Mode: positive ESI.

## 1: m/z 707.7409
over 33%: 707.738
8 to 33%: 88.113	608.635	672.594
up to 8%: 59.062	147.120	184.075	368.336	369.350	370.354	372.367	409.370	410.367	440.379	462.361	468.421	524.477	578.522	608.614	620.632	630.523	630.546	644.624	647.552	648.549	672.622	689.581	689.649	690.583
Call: Unknown. Retention time: 8.8 min.

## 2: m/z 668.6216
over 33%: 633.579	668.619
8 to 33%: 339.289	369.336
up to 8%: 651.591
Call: Ion C41H82NO5+, likely [M+NH4]+ of C41H78O5; structure open. Class: Glycerolipids. Retention time: 8.9 min.
Peak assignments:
  668.619 precursor
  651.591 C41H79O5+
  633.579 C41H77O4+
  369.336 C23H45O3+
  339.289 C21H39O3+

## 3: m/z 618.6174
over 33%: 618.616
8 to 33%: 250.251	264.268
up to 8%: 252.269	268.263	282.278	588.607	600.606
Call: Fragments are those of a ceramide. Mass fits Cer 41:1;O2, C41H81NO3, as [M+H-H2O]+. Retention time: 8.7 min.
Peak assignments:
  618.616 precursor
  600.606 C41H78NO+
  588.607 C40H78NO+
  282.278 C18H36NO+
  268.263 C17H34NO+
  264.268 C18H34N+
  252.269 C17H34N+
  250.251 C17H32N+

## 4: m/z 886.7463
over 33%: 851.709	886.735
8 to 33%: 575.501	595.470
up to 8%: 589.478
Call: Ion formula probably C55H100NO7+. Retention time: 8.9 min.
Peak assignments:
  851.709 C55H95O6+
  575.501 C37H67O4+

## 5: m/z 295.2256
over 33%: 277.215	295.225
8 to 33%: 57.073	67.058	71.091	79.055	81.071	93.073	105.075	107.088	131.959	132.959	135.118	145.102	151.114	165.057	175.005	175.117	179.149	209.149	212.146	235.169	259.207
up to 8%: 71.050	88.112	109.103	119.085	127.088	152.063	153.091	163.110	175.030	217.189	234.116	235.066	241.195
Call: The ion is C18H31O3+. Retention time: 8.5 min.
Peak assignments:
  295.225 precursor
  277.215 C18H29O2+
  259.207 C18H27O+
  241.195 C18H25+
  235.169 C15H23O2+
  153.091 C9H13O2+
  145.102 C11H13+
  119.085 C9H11+
  81.071 C6H9+
  79.055 C6H7+
  71.050 C4H7O+

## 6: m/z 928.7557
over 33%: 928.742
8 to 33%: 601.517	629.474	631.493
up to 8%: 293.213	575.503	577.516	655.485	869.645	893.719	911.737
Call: C57H98O8, [M+NH4]+: TG 54:6;O2 or an isomer (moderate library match). Belongs to triacylglycerol. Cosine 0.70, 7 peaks. Retention time: 8.7 min.
Peak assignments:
  631.493 C39H67O6+
  629.474 C39H65O6+
  601.517 C39H69O4+
  293.213 C18H29O3+

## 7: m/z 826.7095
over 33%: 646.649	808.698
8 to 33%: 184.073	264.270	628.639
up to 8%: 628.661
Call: Ion C49H96NO8+, likely [M+H]+ of C49H95NO8; structure open. Retention time: 8.5 min.
Peak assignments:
  808.698 C49H94NO7+
  646.649 C43H84NO2+
  628.639 C43H82NO+
  264.270 C18H34N+
  184.073 C9H12O4+•

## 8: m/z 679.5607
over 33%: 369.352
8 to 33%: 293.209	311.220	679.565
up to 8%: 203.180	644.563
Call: The ion is C45H75O4+. Class: Steroids and steroid derivatives. Retention time: 8.7 min.
Peak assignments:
  679.565 precursor
  369.352 C27H45+
  311.220 C18H31O4+
  293.209 C18H29O3+
  203.180 C15H23+

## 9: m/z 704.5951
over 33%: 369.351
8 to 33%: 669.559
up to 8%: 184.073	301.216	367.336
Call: [M+NH4]+ of CE 20:5;O, C47H74O3. Retention time: 9.0 min.
Peak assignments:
  669.559 C47H73O2+
  369.351 C27H45+
  367.336 C27H43+
  301.216 C20H29O2+

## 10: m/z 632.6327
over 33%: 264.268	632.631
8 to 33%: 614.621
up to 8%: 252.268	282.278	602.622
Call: The ion is C42H82NO2+. Class: Sphingolipids. Retention time: 8.8 min.
Peak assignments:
  614.621 C42H80NO+
  602.622 C41H80NO+
  282.278 C18H36NO+
  264.268 C18H34N+
  252.268 C17H34N+

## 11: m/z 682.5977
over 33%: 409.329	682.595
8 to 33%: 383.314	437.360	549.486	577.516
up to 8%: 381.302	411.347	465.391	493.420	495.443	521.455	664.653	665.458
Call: [M+NH4]+ of TG 38:1, C41H76O6 (rule-based lipid annotation). Retention time: 8.8 min.
Peak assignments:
  682.595 precursor
  577.516 C37H69O4+
  549.486 C35H65O4+
  521.455 C33H61O4+
  495.443 C31H59O4+
  465.391 C29H53O4+
  437.360 C27H49O4+
  411.347 C25H47O4+
  409.329 C25H45O4+
  383.314 C23H43O4+
  381.302 C23H41O4+

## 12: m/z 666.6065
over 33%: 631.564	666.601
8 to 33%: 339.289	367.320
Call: Ion C41H80NO5+, likely [M+NH4]+ of C41H76O5; structure open. Class: Glycerolipids. Retention time: 8.5 min.
Peak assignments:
  666.601 precursor
  631.564 C41H75O4+
  367.320 C23H43O3+
  339.289 C21H39O3+

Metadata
Organism: Rattus norvegicus
Run details: material: plasma; method: RP LC-QTOF
Project: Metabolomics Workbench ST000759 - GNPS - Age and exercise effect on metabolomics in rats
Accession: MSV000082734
